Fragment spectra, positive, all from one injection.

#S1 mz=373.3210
strong (>30%): 67.0545 [C5H7+] 79.0543 [C6H7+] 81.0700 [C6H9+] 91.0541 [C7H7+] 93.0698 [C7H9+] 95.0854 [C7H11+] 96.0807 [C6H10N+] 105.0698 [C8H9+] 107.0854 [C8H11+] 110.0964 [C7H12N+] 117.0697 [C9H9+] 119.0854 [C9H11+] 129.0697 [C10H9+] 131.0855 [C10H11+] 133.1010 [C10H13+] 143.0854 [C11H11+] 145.1011 [C11H13+] 338.2836 [C24H36N+] 355.3107 [C24H39N2+]
medium (5-30%): 56.0499 [C3H6N+] 121.1011 [C9H13+] 155.0854 [C12H11+] 157.1011 [C12H13+] 159.1168 [C12H15+] 169.1010 [C13H13+] 171.1167 [C13H15+] 183.1167 [C14H15+] 185.1324 [C14H17+]
Call: Ion formula C24H41N2O+; adduct and structure open. Elutes at 155 s.

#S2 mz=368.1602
strong (>30%): 246.1235 [C13H16N3O2+] 368.1609 [C20H22N3O4+ (precursor)]
medium (5-30%): 135.0440 [C8H7O2+] 190.0860 [C11H12NO2+] 231.1001 [C12H13N3O2+•] 244.1080 [C13H14N3O2+] 335.0323
weak (<5%): 59.0608 67.0545 79.0544 81.0700 [C6H9+] 91.0543 [C7H7+] 93.0699 95.0853 105.0697 124.0869 137.0597 [C8H9O2+] 156.0768 [C6H10N3O2+] 204.1020 [C12H14NO2+] 214.0981 230.0920 [C12H12N3O2+] 247.1269 254.1159 255.1204 325.1408 336.0343 350.8900 358.2227
Call: C20H22N3O4+; most likely C20H21N3O4 as [M+H]+. No structure assigned. Likely class: Benzodioxoles. Elutes at 156 s.

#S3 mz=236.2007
strong (>30%): 67.0545 [C5H7+] 79.0544 [C6H7+] 81.0700 [C6H9+] 91.0542 [C7H7+] 93.0698 [C7H9+] 95.0855 [C7H11+] 105.0698 [C8H9+] 131.0855 193.0280 236.2008 [C15H26NO+ (precursor)]
medium (5-30%): 55.0547 [C4H7+] 56.0499 [C3H6N+] 69.0702 [C5H9+] 83.0491 [C5H7O+] 83.0856 [C6H11+] 95.0490 [C6H7O+] 107.0855 [C8H11+] 109.0648 [C7H9O+] 109.1012 [C8H13+] 117.0698 [C9H9+] 119.0855 [C9H11+] 121.1011 [C9H13+] 133.1012 [C10H13+] 135.1167 [C10H15+] 145.1012 161.0472 170.0524 202.0333
Call: Ion formula C15H26NO+; adduct and structure open. Elutes at 157 s.

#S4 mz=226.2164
strong (>30%): 67.0545 [C5H7+] 79.0544 [C6H7+] 81.0700 [C6H9+] 93.0699 [C7H9+] 95.0855 [C7H11+] 107.0855 [C8H11+] 109.1012 [C8H13+] 208.2059 [C14H26N+] 226.2167 [C14H28NO+ (precursor)]
medium (5-30%): 55.0547 [C4H7+] 56.0499 [C3H6N+] 69.0701 [C5H9+] 70.0654 [C4H8N+] 83.0856 [C6H11+] 84.0808 [C5H10N+] 91.0542 [C7H7+] 95.0491 [C6H7O+] 97.1011 [C7H13+] 105.0699 [C8H9+] 117.0698 119.0854 [C9H11+] 121.1011 [C9H13+] 123.1167 [C9H15+] 131.0854 133.1010 135.1167 145.1011 149.1325 [C11H17+]
Call: C14H28NO+; most likely C14H27NO as [M+H]+. No structure assigned. Elutes at 159 s.

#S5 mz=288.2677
strong (>30%): 55.0547 [C4H7+] 67.0546 [C5H7+] 69.0702 [C5H9+] 79.0544 [C6H7+] 81.0700 [C6H9+] 91.0542 [C7H7+] 93.0699 [C7H9+] 95.0855 [C7H11+] 105.0698 [C8H9+] 107.0855 [C8H11+] 109.1011 [C8H13+] 117.0698 [C9H9+] 119.0855 [C9H11+] 121.1011 [C9H13+] 131.0855 [C10H11+] 133.1011 [C10H13+] 145.1012 [C11H13+] 159.1169 [C12H15+] 173.1325 [C13H17+] 288.2681 [C20H34N+ (precursor)]
medium (5-30%): 56.0499 [C3H6N+] 83.0856 [C6H11+] 135.1168 [C10H15+] 147.1169 [C11H15+] 149.1325 [C11H17+] 161.1326 [C12H17+] 175.1482 [C13H19+] 187.1480 [C14H19+]
Call: Ion formula C20H34N+; adduct and structure open. Elutes at 160 s.
Candidates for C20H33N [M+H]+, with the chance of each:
icosa-5,8,11,14,17-pentaen-1-amine, CCC=CCC=CCC=CCC=CCC=CCCCCN, p=25%
something else, p=75%

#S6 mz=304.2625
strong (>30%): 81.0699 [C6H9+] 304.2625 [C20H34NO+ (precursor)]
medium (5-30%): 55.0547 [C4H7+] 67.0545 [C5H7+] 69.0701 [C5H9+] 79.0543 [C6H7+] 83.0492 [C5H7O+] 91.0541 [C7H7+] 93.0698 [C7H9+] 95.0854 [C7H11+] 105.0698 [C8H9+] 107.0854 [C8H11+] 109.1011 [C8H13+] 117.0697 [C9H9+] 119.0854 [C9H11+] 121.1010 [C9H13+] 131.0854 [C10H11+] 133.1010 [C10H13+] 145.1010 [C11H13+]
weak (<5%): 83.0855 [C6H11+] 95.0490 [C6H7O+] 129.0697 [C10H9+] 135.1166 [C10H15+] 143.0854 [C11H11+] 147.1166 [C11H15+] 157.1011 [C12H13+] 159.1167 [C12H15+] 171.1166
Call: Ion formula C20H34NO+; adduct and structure open. Elutes at 161 s.

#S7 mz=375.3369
strong (>30%): 67.0545 [C5H7+] 69.0702 [C5H9+] 79.0544 [C6H7+] 81.0700 [C6H9+] 91.0542 [C7H7+] 93.0698 [C7H9+] 95.0855 [C7H11+] 105.0698 [C8H9+] 107.0854 [C8H11+] 110.0964 [C7H12N+] 117.0698 [C9H9+] 119.0855 [C9H11+] 121.1011 [C9H13+] 129.0698 [C10H9+] 131.0855 [C10H11+] 133.1011 [C10H13+] 143.0855 [C11H11+] 145.1011 [C11H13+] 157.1012 [C12H13+] 159.1169 [C12H15+] 171.1168 [C13H15+] 185.1323 [C14H17+] 340.3000 [C24H38N+] 357.3264 [C24H41N2+]
medium (5-30%): 55.0547 [C4H7+] 109.1011 [C8H13+] 169.1012 [C13H13+] 199.1479 [C15H19+]
Call: C24H43N2O+; most likely C24H42N2O as [M+H]+. No structure assigned. Elutes at 167 s.

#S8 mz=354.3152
strong (>30%): 67.0545 [C5H7+] 79.0543 [C6H7+] 81.0699 [C6H9+] 91.0541 [C7H7+] 93.0698 [C7H9+] 95.0854 [C7H11+] 105.0698 [C8H9+] 117.0697 [C9H9+] 119.0854 [C9H11+] 129.0697 [C10H9+] 131.0854 [C10H11+] 143.0854 [C11H11+] 145.1011 [C11H13+] 157.1011 [C12H13+] 171.1166 [C13H15+] 185.1323 [C14H17+] 354.3154 [C25H40N+ (precursor)]
medium (5-30%): 55.0547 [C4H7+] 69.0701 [C5H9+] 107.0854 [C8H11+] 109.1011 [C8H13+] 121.1011 [C9H13+] 133.1010 [C10H13+] 147.1167 [C11H15+] 159.1167 [C12H15+] 169.1010 [C13H13+] 183.1167 [C14H15+] 199.1479 [C15H19+]
Call: The ion is best explained as C25H40N+. Elutes at 168 s.

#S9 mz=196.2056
strong (>30%): 55.0547 [C4H7+] 67.0545 [C5H7+] 69.0701 [C5H9+] 81.0700 [C6H9+] 95.0855 [C7H11+] 109.1012 [C8H13+] 196.2059 [C13H26N+ (precursor)]
medium (5-30%): 56.0499 [C3H6N+] 60.0448 73.0286 79.0544 [C6H7+] 82.0733 83.0856 [C6H11+] 89.0597 91.0542 93.0699 [C7H9+] 96.0887 97.1012 [C7H13+] 105.0699 107.0856 [C8H11+] 117.0698 119.0856 121.1010 123.1167 [C9H15+] 131.0857 155.0856 169.1010
weak (<5%): 133.1011
Call: Ion formula C13H26N+; adduct and structure open. Elutes at 168 s.

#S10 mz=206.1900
strong (>30%): 67.0546 [C5H7+] 79.0544 [C6H7+] 81.0700 [C6H9+] 91.0542 [C7H7+] 93.0699 [C7H9+] 95.0855 [C7H11+] 105.0699 [C8H9+] 107.0855 [C8H11+] 206.1904 [C14H24N+ (precursor)]
medium (5-30%): 55.0547 [C4H7+] 56.0499 [C3H6N+] 69.0701 [C5H9+] 96.0807 [C6H10N+] 98.0963 [C6H12N+] 109.1012 [C8H13+] 110.0965 [C7H12N+] 112.1119 [C7H14N+] 117.0698 119.0855 [C9H11+] 121.1011 [C9H13+] 131.0856 133.1011 [C10H13+] 147.1168 [C11H15+] 189.1637 [C14H21+]
weak (<5%): 82.0652 [C5H8N+] 83.0855 [C6H11+] 84.0809 [C5H10N+] 124.1121 [C8H14N+]
Call: Ion formula C14H24N+; adduct and structure open. Elutes at 169 s.

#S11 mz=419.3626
strong (>30%): 67.0545 [C5H7+] 79.0544 [C6H7+] 81.0700 [C6H9+] 97.0648 [C6H9O+] 383.3424 [C26H43N2+] 384.3253 [C26H42NO+] 419.3623 [C26H47N2O2+ (precursor)]
medium (5-30%): 69.0702 [C5H9+] 91.0542 [C7H7+] 93.0699 [C7H9+] 95.0491 [C6H7O+] 95.0855 [C7H11+] 96.0808 [C6H10N+] 105.0699 [C8H9+] 107.0854 [C8H11+] 109.1011 [C8H13+] 117.0698 [C9H9+] 119.0855 [C9H11+] 121.1011 [C9H13+] 129.0699 [C10H9+] 131.0855 [C10H11+] 143.0856 [C11H11+] 145.1012 [C11H13+] 157.1012 [C12H13+] 288.2678 [C20H34N+] 306.2784 [C20H36NO+] 366.3152 [C26H40N+] 401.3538 [C26H45N2O+]
Call: Best ion formula, uncertain: C26H47N2O2+. This ion alone may not settle the call. Elutes at 169 s.

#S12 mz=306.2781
strong (>30%): 306.2784 [C20H36NO+ (precursor)]
medium (5-30%): 55.0547 [C4H7+] 67.0546 [C5H7+] 69.0702 [C5H9+] 79.0544 [C6H7+] 81.0700 [C6H9+] 83.0856 [C6H11+] 91.0542 [C7H7+] 93.0699 [C7H9+] 95.0855 [C7H11+] 105.0699 [C8H9+] 107.0855 [C8H11+] 109.1012 [C8H13+] 117.0698 [C9H9+] 119.0855 [C9H11+] 121.1011 [C9H13+] 131.0855 [C10H11+]
weak (<5%): 57.0339 [C3H5O+] 57.0703 [C4H9+] 83.0493 [C5H7O+] 95.0490 [C6H7O+] 97.0648 [C6H9O+] 97.1011 [C7H13+] 133.1011 [C10H13+] 135.1169 [C10H15+] 145.1011 [C11H13+] 147.1167 [C11H15+] 159.1167 [C12H15+]
Call: Best ion formula, uncertain: C20H36NO+. Co-elutes with S11, which gives this ion as a fragment: possibly formed in the source. Elutes at 169 s.

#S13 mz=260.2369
strong (>30%): 67.0545 [C5H7+] 79.0544 [C6H7+] 81.0700 [C6H9+] 85.0285 91.0542 [C7H7+] 93.0699 [C7H9+] 95.0855 [C7H11+] 97.0284 105.0699 [C8H9+] 107.0855 [C8H11+] 117.0698 [C9H9+] 119.0855 [C9H11+] 121.1011 [C9H13+] 131.0855 [C10H11+] 133.1011 [C10H13+] 145.1011 [C11H13+] 251.1877 260.2368 [C18H30N+ (precursor)]
medium (5-30%): 55.0547 [C4H7+] 69.0338 69.0701 [C5H9+] 83.0856 [C6H11+] 109.1012 [C8H13+] 127.0390 135.1167 [C10H15+] 147.1168 [C11H15+] 159.1169 [C12H15+] 161.1325 [C12H17+]
Call: Ion formula C18H30N+; adduct and structure open. Elutes at 170 s.

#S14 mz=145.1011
strong (>30%): 91.0542 [C7H7+] 117.0698 [C9H9+] 122.0191 145.1011 [C11H13+ (precursor)]
medium (5-30%): 55.0547 [C4H7+] 67.0545 [C5H7+] 79.0544 [C6H7+] 81.0700 [C6H9+] 84.9597 93.0698 [C7H9+] 99.0439 105.0698 [C8H9+] 119.0855 [C9H11+] 121.9661 130.0780 [C10H10+•] 131.0856 [C10H11+]
weak (<5%): 57.0704 [C4H9+] 69.0701 [C5H9+] 81.0143 85.0283 92.0574 95.0855 [C7H11+] 102.9703 115.0541 [C9H7+] 118.0733 129.0708 [C10H9+] 133.1012 143.0853
Call: Ion formula C11H13+; adduct and structure open. Elutes at 171 s.

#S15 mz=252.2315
strong (>30%): 67.0545 [C5H7+] 79.0544 [C6H7+] 81.0700 [C6H9+] 91.0542 [C7H7+] 93.0698 [C7H9+] 95.0854 [C7H11+] 105.0698 [C8H9+] 107.0854 [C8H11+] 119.0855 [C9H11+] 121.1011 [C9H13+] 133.1011 [C10H13+] 135.1167 [C10H15+] 234.2215 [C16H28N+]
medium (5-30%): 55.0547 [C4H7+] 56.0499 [C3H6N+] 69.0702 [C5H9+] 70.0654 [C4H8N+] 83.0855 [C6H11+] 84.0808 [C5H10N+] 98.0963 [C6H12N+] 109.1011 [C8H13+] 123.1168 [C9H15+] 147.1167 149.1325 [C11H17+] 161.1324 235.2248 252.2319 [C16H30NO+ (precursor)]
weak (<5%): 110.0964 [C7H12N+]
Call: C16H30NO+; most likely C16H29NO as [M+H]+. No structure assigned. Elutes at 171 s.

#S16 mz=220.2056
strong (>30%): 67.0545 [C5H7+] 79.0544 [C6H7+] 81.0700 [C6H9+] 91.0542 [C7H7+] 93.0698 [C7H9+] 95.0855 [C7H11+] 105.0698 [C8H9+] 107.0855 [C8H11+] 119.0854 [C9H11+] 121.1011 [C9H13+] 220.2062 [C15H26N+ (precursor)]
medium (5-30%): 55.0547 [C4H7+] 56.0499 [C3H6N+] 69.0702 [C5H9+] 83.0857 [C6H11+] 84.0810 [C5H10N+] 87.0441 109.1012 [C8H13+] 117.0697 [C9H9+] 129.0699 131.0854 133.1012 [C10H13+] 135.1168 [C10H15+] 142.1225 145.1010 147.1168 [C11H15+] 161.1324 [C12H17+] 203.1797 [C15H23+]
Call: Ion formula C15H26N+; adduct and structure open. Elutes at 171 s.

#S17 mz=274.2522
strong (>30%): 67.0546 [C5H7+] 79.0544 [C6H7+] 81.0700 [C6H9+] 91.0542 [C7H7+] 93.0699 [C7H9+] 95.0855 [C7H11+] 105.0699 [C8H9+] 117.0698 [C9H9+] 119.0856 [C9H11+] 131.0855 [C10H11+] 145.1013 [C11H13+] 274.2526 [C19H32N+ (precursor)]
medium (5-30%): 55.0548 [C4H7+] 56.0500 [C3H6N+] 69.0702 [C5H9+] 83.0855 [C6H11+] 107.0855 [C8H11+] 109.1011 [C8H13+] 121.1012 [C9H13+] 129.0700 [C10H9+] 133.1011 [C10H13+] 135.1167 [C10H15+] 147.1168 [C11H15+] 159.1170 [C12H15+] 161.1324 [C12H17+] 173.1330 [C13H17+] 175.1482 [C13H19+] 257.2267 [C19H29+]
Call: Ion formula C19H32N+; adduct and structure open. Elutes at 175 s.
Candidates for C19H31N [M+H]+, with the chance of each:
nonadeca-4,7,10,13,16-pentaen-1-amine, CCC=CCC=CCC=CCC=CCC=CCCCN, p=41%
CCCCCC=CC1(C=CCCCCN)C=CCC=C1, p=6%
something else, p=53%

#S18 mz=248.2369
strong (>30%): 67.0546 [C5H7+] 79.0544 [C6H7+] 81.0700 [C6H9+] 91.0542 [C7H7+] 93.0699 [C7H9+] 95.0855 [C7H11+] 105.0699 [C8H9+] 107.0855 [C8H11+] 121.1012 [C9H13+] 135.1168 [C10H15+] 248.2372 [C17H30N+ (precursor)]
medium (5-30%): 55.0547 [C4H7+] 56.0500 [C3H6N+] 69.0702 [C5H9+] 83.0856 [C6H11+] 100.0756 109.1013 [C8H13+] 113.0458 117.0697 [C9H9+] 119.0856 [C9H11+] 127.0615 129.0697 131.0856 [C10H11+] 133.1013 [C10H13+] 145.1014 147.1169 [C11H15+] 149.1326 [C11H17+] 231.2101 [C17H27+]
Call: Ion formula C17H30N+; adduct and structure open. Elutes at 176 s.

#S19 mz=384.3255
strong (>30%): 67.0545 [C5H7+] 79.0544 [C6H7+] 81.0700 [C6H9+] 91.0542 [C7H7+] 93.0698 [C7H9+] 95.0855 [C7H11+] 384.3259 [C26H42NO+ (precursor)]
medium (5-30%): 55.0547 [C4H7+] 62.0604 [C2H8NO+] 69.0702 [C5H9+] 74.0603 [C3H8NO+] 104.1069 [C5H14NO+] 105.0699 [C8H9+] 107.0855 [C8H11+] 109.1012 [C8H13+] 117.0698 [C9H9+] 119.0855 [C9H11+] 121.1011 [C9H13+] 129.0698 [C10H9+] 131.0855 [C10H11+] 133.1011 [C10H13+] 143.0854 [C11H11+] 145.1011 [C11H13+] 147.1170 [C11H15+] 157.1014 [C12H13+] 159.1168 [C12H15+] 171.1167 [C13H15+] 232.1078
Call: Ion formula C26H42NO+; adduct and structure open. Elutes at 177 s.

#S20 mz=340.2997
strong (>30%): 67.0545 [C5H7+] 79.0544 [C6H7+] 81.0700 [C6H9+] 91.0542 [C7H7+] 93.0698 [C7H9+] 95.0854 [C7H11+] 105.0698 [C8H9+] 107.0854 [C8H11+] 117.0698 [C9H9+] 119.0854 [C9H11+] 131.0855 [C10H11+] 133.1011 [C10H13+] 145.1011 [C11H13+] 340.2998 [C24H38N+ (precursor)]
medium (5-30%): 55.0547 [C4H7+] 56.0499 69.0701 [C5H9+] 109.1011 [C8H13+] 121.1010 [C9H13+] 129.0698 [C10H9+] 135.1166 [C10H15+] 143.0856 [C11H11+] 147.1167 [C11H15+] 157.1012 [C12H13+] 159.1168 [C12H15+] 171.1167 [C13H15+] 173.1325 [C13H17+] 185.1324 [C14H17+]
Call: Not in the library, but it fragments like Conessine (CC1C2CCC3C4CC=C5CC(N(C)C)CCC5(C)C4CCC32CN1C) offset by -17.0265 = -H3N. 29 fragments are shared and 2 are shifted. Ion formula C24H38N+. Probably ammonia lost, in the source or from an ammonium adduct; the site is not known. The formula is firmer than the structure. Elutes at 177 s.

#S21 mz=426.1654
strong (>30%): 362.1138 [C20H16N3O4+] 394.1399 [C21H20N3O5+]
medium (5-30%): 165.0547 [C9H9O3+] 242.0923 [C13H12N3O2+] 363.1200 364.1291 [C20H18N3O4+] 395.1432
weak (<5%): 59.0495 67.0546 79.0544 81.0700 91.0542 93.0696 95.0853 105.0696 107.0853 119.0854 131.0855 135.0441 212.0814 241.0844 244.1087 302.0910 304.1075 332.1026 347.0909 379.1164 408.3107
Call: C22H24N3O6+; most likely C22H23N3O6 as [M+H]+. No structure assigned. Elutes at 179 s.

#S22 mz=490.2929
strong (>30%): 104.1070 [C5H14NO+]
medium (5-30%): 86.0965 [C5H12N+] 184.0732 [C5H15NO4P+] 472.2820 [C24H43NO6P+]
weak (<5%): 60.0811 67.0546 74.0604 79.0543 81.0701 89.0595 91.0543 93.0699 105.1105 117.0699 124.9999 [C2H6O4P+] 246.0868 258.1096 269.1039 283.0824 327.1249 341.1011 391.1398 392.1436 459.1394 473.2863
Call: C24H45NO7P+; most likely C24H44NO7P as [M+H]+. No structure assigned. Likely class: Glycerophospholipids. Elutes at 180 s.

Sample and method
Source given for the study: environmental samples
Instrument: Q Exactive
Study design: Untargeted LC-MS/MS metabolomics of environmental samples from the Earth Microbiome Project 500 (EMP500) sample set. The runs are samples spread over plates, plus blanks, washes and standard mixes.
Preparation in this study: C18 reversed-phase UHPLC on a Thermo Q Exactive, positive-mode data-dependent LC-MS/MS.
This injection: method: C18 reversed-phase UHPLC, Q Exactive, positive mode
Data set: EMP 500 Metabolomics
